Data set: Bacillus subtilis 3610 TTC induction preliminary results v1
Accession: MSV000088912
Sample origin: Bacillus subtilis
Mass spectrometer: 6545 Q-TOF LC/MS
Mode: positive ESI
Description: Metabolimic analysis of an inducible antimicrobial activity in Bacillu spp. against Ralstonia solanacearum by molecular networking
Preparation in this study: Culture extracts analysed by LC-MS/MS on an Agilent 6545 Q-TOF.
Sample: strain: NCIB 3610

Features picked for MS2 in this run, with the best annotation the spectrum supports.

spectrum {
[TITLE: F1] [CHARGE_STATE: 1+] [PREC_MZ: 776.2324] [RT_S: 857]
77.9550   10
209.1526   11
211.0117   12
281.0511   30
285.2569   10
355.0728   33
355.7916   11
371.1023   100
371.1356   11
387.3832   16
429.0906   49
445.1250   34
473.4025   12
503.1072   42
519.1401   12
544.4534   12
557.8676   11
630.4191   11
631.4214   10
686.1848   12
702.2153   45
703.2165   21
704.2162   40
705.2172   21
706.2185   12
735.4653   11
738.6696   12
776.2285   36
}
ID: Unknown.

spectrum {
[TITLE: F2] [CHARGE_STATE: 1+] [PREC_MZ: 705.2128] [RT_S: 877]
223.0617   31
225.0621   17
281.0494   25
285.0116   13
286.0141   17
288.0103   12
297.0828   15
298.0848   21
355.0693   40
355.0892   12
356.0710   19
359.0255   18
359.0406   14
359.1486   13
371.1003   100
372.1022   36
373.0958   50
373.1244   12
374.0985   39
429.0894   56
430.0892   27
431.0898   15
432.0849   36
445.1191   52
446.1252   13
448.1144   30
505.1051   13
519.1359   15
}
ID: Unassigned.

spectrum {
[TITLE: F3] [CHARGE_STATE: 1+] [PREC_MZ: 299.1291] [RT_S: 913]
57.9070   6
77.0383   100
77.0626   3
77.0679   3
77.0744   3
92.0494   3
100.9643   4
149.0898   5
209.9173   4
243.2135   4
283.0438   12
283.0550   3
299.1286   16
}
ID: Composition C19H15N4+; not identified further.
Assigned peaks: 77.0383: C6H5+; 299.1286: C19H15N4+ (precursor)

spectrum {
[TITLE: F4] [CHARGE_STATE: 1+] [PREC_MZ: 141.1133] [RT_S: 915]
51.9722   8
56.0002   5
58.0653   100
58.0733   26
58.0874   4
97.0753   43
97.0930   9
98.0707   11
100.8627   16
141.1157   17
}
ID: C6H13N4+; most likely C6H12N4 as [M+H]+. No structure assigned.
Assigned peaks: 58.0653: C3H8N+ (C3H5N3 lost); 97.0753: C5H9N2+ (CH4N2 lost); 98.0707: C4H8N3+ (C2H5N lost)
Candidates for C6H12N4 [M+H]+, with the chance of each: Methenamine, C1N2CN3CN1CN(C2)C3: 0.45; none of these: 0.55

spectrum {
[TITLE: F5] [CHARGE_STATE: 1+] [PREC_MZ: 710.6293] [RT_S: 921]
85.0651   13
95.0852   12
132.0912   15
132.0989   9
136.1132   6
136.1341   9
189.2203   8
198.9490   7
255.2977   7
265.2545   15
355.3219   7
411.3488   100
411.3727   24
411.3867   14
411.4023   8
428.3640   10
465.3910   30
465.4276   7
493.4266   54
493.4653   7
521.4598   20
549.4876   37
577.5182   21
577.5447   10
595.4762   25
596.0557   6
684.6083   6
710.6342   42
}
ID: Composition C43H84NO6+; not identified further. Class: Glycerolipids.
Assigned peaks: 85.0651: C5H9O+; 95.0852: C7H11+; 355.3219: C22H43O3+; 411.3488: C25H47O4+; 465.3910: C29H53O4+; 465.4276: C30H57O3+; 493.4266: C31H57O4+; 549.4876: C35H65O4+; 577.5182: C37H69O4+; 710.6342: C43H84NO6+ (precursor)

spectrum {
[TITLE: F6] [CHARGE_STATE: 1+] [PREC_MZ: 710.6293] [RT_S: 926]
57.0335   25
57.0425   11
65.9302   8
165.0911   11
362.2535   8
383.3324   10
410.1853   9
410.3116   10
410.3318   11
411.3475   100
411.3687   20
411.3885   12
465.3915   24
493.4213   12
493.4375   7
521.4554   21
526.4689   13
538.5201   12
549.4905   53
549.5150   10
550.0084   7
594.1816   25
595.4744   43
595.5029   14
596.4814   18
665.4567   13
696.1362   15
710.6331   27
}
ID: Level 3: TG 40:1 | C43H80O6 | [M+NH4]+. Only the total of carbons and double bonds is known.
Assigned peaks: 57.0335: C3H5O+; 165.0911: C10H13O2+; 362.2535: C18H36NO6+; 383.3324: C27H43O+; 411.3475: C25H47O4+; 465.3915: C29H53O4+; 521.4554: C33H61O4+; 538.5201: C34H68NO3+; 549.4905: C35H65O4+; 710.6331: C43H84NO6+ (precursor)

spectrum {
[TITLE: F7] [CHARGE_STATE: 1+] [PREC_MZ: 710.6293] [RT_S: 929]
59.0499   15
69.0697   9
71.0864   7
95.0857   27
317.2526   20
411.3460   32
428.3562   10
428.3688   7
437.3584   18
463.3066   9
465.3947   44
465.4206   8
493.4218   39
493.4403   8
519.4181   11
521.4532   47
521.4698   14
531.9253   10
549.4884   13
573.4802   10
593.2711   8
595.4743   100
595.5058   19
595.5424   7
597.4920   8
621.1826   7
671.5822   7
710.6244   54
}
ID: Level 3: TG 40:1 | C43H80O6 | [M+NH4]+. Sum composition; the individual chains are not resolved.
Assigned peaks: 59.0499: C3H7O+; 69.0697: C5H9+; 71.0864: C5H11+; 95.0857: C7H11+; 411.3460: C25H47O4+; 465.3947: C29H53O4+; 493.4218: C31H57O4+; 521.4532: C33H61O4+; 549.4884: C35H65O4+; 595.5424: C41H71O2+; 710.6244: C43H84NO6+ (precursor)

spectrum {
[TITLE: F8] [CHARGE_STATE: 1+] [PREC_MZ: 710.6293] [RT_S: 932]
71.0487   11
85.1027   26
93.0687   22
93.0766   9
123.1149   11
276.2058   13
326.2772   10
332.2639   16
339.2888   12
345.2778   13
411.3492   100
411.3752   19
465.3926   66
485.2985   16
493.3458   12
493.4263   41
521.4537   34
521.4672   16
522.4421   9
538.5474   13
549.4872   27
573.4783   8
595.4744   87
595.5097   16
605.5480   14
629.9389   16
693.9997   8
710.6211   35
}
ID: Level 3: TG 40:1 | C43H80O6 | [M+NH4]+.
Assigned peaks: 71.0487: C4H7O+; 339.2888: C21H39O3+; 345.2778: C23H37O2+; 411.3492: C25H47O4+; 465.3926: C29H53O4+; 493.4263: C31H57O4+; 521.4537: C33H61O4+; 549.4872: C35H65O4+; 605.5480: C39H73O4+; 710.6211: C43H84NO6+ (precursor)

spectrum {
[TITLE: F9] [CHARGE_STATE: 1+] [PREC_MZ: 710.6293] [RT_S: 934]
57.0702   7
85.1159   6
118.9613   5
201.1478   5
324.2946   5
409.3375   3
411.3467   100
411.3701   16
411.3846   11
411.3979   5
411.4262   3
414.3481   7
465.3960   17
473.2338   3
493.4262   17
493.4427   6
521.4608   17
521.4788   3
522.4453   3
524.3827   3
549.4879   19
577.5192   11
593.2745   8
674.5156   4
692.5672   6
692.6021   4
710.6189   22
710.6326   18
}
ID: [M+NH4]+ of TG 40:1, C43H80O6 (rule-based lipid annotation).
Assigned peaks: 57.0702: C4H9+; 201.1478: C11H21O3+; 411.3467: C25H47O4+; 411.3846: C26H51O3+; 465.3960: C29H53O4+; 493.4262: C31H57O4+; 549.4879: C35H65O4+; 577.5192: C37H69O4+; 710.6326: C43H84NO6+ (precursor)

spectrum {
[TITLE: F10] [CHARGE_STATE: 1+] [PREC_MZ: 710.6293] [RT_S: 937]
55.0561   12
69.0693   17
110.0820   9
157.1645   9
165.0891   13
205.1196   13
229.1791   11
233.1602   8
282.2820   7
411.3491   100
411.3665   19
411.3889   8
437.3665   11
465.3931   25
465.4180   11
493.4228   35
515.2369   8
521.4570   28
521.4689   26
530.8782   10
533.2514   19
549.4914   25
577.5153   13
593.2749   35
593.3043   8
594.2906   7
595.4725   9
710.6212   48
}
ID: Lipid: TG 40:1 (C43H80O6, [M+NH4]+).
Assigned peaks: 69.0693: C5H9+; 229.1791: C13H25O3+; 411.3491: C25H47O4+; 465.3931: C29H53O4+; 493.4228: C31H57O4+; 521.4570: C33H61O4+; 577.5153: C37H69O4+; 710.6212: C43H84NO6+ (precursor)

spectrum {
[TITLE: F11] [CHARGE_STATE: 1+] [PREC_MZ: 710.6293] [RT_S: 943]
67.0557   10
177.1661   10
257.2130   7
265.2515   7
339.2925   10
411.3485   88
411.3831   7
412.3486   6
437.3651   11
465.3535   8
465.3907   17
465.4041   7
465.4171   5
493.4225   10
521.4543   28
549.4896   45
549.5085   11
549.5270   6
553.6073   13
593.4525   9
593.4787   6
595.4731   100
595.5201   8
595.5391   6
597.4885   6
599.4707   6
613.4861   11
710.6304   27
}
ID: triacylglycerol; TG 40:1; C43H80O6; [M+NH4]+. Sum composition; the individual chains are not resolved.
Assigned peaks: 265.2515: C18H33O+; 411.3485: C25H47O4+; 411.3831: C26H51O3+; 465.3907: C29H53O4+; 493.4225: C31H57O4+; 521.4543: C33H61O4+; 549.4896: C35H65O4+; 549.5270: C36H69O3+; 710.6304: C43H84NO6+ (precursor)

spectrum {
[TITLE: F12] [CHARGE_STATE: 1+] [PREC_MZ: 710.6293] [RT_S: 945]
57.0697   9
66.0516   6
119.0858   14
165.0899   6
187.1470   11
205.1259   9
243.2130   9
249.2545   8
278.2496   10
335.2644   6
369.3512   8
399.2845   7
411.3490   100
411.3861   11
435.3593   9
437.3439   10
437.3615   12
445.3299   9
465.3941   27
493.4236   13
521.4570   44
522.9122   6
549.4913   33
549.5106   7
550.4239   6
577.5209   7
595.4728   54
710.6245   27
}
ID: [M+NH4]+ of TG 40:1, C43H80O6 (rule-based lipid annotation).
Assigned peaks: 57.0697: C4H9+; 119.0858: C9H11+; 165.0899: C10H13O2+; 187.1470: C14H19+; 369.3512: C27H45+; 411.3490: C25H47O4+; 437.3615: C27H49O4+; 465.3941: C29H53O4+; 493.4236: C31H57O4+; 521.4570: C33H61O4+; 710.6245: C43H84NO6+ (precursor)

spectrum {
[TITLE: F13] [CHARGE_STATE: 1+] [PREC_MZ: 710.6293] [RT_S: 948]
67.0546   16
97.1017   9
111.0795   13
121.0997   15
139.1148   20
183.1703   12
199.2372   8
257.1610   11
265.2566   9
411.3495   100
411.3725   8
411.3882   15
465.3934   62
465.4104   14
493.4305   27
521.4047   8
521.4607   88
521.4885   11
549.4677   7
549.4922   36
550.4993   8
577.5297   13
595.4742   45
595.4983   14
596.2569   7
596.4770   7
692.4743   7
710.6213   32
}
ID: Level 3: TG 40:1 | C43H80O6 | [M+NH4]+.
Assigned peaks: 67.0546: C5H7+; 97.1017: C7H13+; 111.0795: C7H11O+; 465.3934: C29H53O4+; 710.6213: C43H84NO6+ (precursor)

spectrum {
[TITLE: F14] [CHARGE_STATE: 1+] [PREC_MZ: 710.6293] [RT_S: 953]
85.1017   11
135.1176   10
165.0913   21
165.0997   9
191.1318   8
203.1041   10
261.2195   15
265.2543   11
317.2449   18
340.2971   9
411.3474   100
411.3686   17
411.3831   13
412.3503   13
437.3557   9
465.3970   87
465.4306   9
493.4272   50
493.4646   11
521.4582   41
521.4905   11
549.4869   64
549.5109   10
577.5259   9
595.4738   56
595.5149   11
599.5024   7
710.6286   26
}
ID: Lipid: TG 40:1 (C43H80O6, [M+NH4]+). Only the total of carbons and double bonds is known.
Assigned peaks: 85.1017: C6H13+; 135.1176: C10H15+; 165.0913: C10H13O2+; 261.2195: C18H29O+; 411.3474: C25H47O4+; 411.3831: C26H51O3+; 465.4306: C30H57O3+; 493.4272: C31H57O4+; 521.4582: C33H61O4+; 521.4905: C34H65O3+; 549.4869: C35H65O4+; 710.6286: C43H84NO6+ (precursor)

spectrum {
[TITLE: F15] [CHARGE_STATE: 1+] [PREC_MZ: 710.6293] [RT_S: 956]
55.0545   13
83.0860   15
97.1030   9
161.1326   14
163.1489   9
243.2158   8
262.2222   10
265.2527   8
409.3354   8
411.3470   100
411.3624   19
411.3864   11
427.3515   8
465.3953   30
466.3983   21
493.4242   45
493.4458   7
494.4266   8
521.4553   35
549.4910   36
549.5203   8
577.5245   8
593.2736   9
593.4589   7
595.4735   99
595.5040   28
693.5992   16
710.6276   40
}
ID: [M+NH4]+ of TG 40:1, C43H80O6 (rule-based lipid annotation). Sum composition; the individual chains are not resolved.
Assigned peaks: 55.0545: C4H7+; 83.0860: C6H11+; 161.1326: C12H17+; 163.1489: C12H19+; 265.2527: C18H33O+; 411.3470: C25H47O4+; 465.3953: C29H53O4+; 493.4242: C31H57O4+; 521.4553: C33H61O4+; 549.5203: C36H69O3+; 693.5992: C43H81O6+ (NH3 lost); 710.6276: C43H84NO6+ (precursor)

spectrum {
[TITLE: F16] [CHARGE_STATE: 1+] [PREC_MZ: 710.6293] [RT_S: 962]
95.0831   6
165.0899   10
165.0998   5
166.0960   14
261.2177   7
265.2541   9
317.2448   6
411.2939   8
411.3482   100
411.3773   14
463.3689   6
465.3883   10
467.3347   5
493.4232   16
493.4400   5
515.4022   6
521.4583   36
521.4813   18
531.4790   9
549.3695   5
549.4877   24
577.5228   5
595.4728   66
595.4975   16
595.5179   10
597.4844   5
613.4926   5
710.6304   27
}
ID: [M+NH4]+ of TG 40:1, C43H80O6 (rule-based lipid annotation). Sum composition; the individual chains are not resolved.
Assigned peaks: 165.0899: C10H13O2+; 411.3482: C25H47O4+; 493.4232: C31H57O4+; 521.4583: C33H61O4+; 549.4877: C35H65O4+; 710.6304: C43H84NO6+ (precursor)

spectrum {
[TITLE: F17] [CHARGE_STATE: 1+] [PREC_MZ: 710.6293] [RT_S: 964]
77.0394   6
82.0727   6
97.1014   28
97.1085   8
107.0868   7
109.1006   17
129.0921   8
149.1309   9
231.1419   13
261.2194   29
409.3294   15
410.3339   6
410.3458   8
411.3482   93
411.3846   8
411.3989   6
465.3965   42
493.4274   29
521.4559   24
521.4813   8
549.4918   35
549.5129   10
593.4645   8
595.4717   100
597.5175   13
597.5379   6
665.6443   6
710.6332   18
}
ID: Level 3: TG 40:1 | C43H80O6 | [M+NH4]+.
Assigned peaks: 77.0394: C6H5+; 97.1014: C7H13+; 109.1006: C8H13+; 261.2194: C18H29O+; 409.3294: C25H45O4+; 411.3482: C25H47O4+; 411.3846: C26H51O3+; 493.4274: C31H57O4+; 521.4559: C33H61O4+; 710.6332: C43H84NO6+ (precursor)

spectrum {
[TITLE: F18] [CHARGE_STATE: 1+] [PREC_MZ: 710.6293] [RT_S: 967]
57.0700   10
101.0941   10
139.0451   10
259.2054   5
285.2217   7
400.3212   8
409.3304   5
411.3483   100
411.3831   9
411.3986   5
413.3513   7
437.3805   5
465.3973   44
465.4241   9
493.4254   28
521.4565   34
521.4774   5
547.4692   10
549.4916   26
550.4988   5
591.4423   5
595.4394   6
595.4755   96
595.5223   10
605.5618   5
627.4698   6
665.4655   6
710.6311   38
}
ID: triacylglycerol; TG 40:1; C43H80O6; [M+NH4]+. Sum composition; the individual chains are not resolved.
Assigned peaks: 57.0700: C4H9+; 259.2054: C18H27O+; 285.2217: C20H29O+; 409.3304: C25H45O4+; 411.3483: C25H47O4+; 411.3831: C26H51O3+; 493.4254: C31H57O4+; 521.4565: C33H61O4+; 710.6311: C43H84NO6+ (precursor)

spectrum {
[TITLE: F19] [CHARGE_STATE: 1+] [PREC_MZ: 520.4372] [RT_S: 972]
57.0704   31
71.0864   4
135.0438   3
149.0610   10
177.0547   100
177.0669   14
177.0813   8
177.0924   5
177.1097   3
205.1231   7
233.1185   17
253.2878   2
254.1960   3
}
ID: C32H58NO4+; most likely C32H54O4 as [M+NH4]+. No structure assigned.
Assigned peaks: 57.0704: C4H9+; 71.0864: C5H11+; 177.0547: C10H9O3+; 205.1231: C13H17O2+; 233.1185: C14H17O3+

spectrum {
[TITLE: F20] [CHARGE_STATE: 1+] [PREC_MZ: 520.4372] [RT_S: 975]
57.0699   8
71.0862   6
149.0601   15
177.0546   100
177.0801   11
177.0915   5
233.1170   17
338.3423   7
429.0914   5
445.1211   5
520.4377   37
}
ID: C32H58NO4+; most likely C32H54O4 as [M+NH4]+. No structure assigned.
Assigned peaks: 57.0699: C4H9+; 71.0862: C5H11+; 149.0601: C9H9O2+; 177.0546: C10H9O3+; 177.0915: C11H13O2+; 233.1170: C14H17O3+; 338.3423: C22H44NO+; 520.4377: C32H58NO4+ (precursor)

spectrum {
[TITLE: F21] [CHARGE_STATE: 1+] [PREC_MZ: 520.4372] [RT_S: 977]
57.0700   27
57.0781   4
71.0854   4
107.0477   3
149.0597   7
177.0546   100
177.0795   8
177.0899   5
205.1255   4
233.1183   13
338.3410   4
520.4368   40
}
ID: C32H58NO4+; most likely C32H54O4 as [M+NH4]+. No structure assigned.
Assigned peaks: 57.0700: C4H9+; 71.0854: C5H11+; 149.0597: C9H9O2+; 177.0546: C10H9O3+; 177.0899: C11H13O2+; 233.1183: C14H17O3+; 338.3410: C22H44NO+; 520.4368: C32H58NO4+ (precursor)

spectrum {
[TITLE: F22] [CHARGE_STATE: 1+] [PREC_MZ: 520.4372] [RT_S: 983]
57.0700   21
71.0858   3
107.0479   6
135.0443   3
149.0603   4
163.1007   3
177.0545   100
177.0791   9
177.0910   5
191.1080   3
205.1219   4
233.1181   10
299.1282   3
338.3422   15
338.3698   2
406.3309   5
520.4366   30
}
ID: C32H58NO4+; most likely C32H54O4 as [M+NH4]+. No structure assigned.
Assigned peaks: 57.0700: C4H9+; 177.0545: C10H9O3+; 177.0910: C11H13O2+; 233.1181: C14H17O3+; 338.3422: C22H44NO+; 406.3309: C25H44NO3+; 520.4366: C32H58NO4+ (precursor)
